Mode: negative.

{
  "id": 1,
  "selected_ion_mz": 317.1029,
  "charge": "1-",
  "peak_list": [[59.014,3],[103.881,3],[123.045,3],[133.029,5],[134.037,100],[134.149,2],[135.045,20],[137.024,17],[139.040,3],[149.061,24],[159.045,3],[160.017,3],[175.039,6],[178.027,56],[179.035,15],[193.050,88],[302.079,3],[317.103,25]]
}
Ion C17H17O6-, likely [M-H]- of C17H18O6; structure open. (p = 0.99). CE 27.5.

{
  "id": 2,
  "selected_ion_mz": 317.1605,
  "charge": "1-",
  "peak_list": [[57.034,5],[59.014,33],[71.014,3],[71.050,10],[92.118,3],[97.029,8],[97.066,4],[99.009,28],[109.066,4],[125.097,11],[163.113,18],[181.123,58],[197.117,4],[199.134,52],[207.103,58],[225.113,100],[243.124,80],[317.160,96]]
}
Ion formula C15H25O7-; adduct and structure open. (p = 1.00). CE 27.5.

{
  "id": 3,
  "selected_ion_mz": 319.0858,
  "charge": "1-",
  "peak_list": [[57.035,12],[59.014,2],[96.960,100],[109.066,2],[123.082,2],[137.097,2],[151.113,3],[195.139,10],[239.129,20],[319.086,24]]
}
Ion C13H19O7S-, likely [M-H]- of C13H20O7S; structure open. (p = 0.99). CE 27.5.

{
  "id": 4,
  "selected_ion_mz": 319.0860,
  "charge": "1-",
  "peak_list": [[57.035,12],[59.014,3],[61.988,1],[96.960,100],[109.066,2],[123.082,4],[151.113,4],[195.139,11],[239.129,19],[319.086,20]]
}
Ion C13H19O7S-, likely [M-H]- of C13H20O7S; structure open. (p = 0.99). CE 27.5.

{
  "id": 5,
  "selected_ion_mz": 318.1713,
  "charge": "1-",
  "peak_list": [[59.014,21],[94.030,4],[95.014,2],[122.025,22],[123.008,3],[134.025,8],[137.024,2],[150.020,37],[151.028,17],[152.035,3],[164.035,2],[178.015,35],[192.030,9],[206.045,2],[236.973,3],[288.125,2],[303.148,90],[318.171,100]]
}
Ion C18H24NO4-, likely [M-H]- of C18H25NO4; structure open. (p = 0.84). CE 27.5.

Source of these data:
Organism listed for the study: Triticum aestivum
Instrument: Q Exactive
Data set: Reference metabolome of Triticum aestivum, several tissues, redundant spectra removed
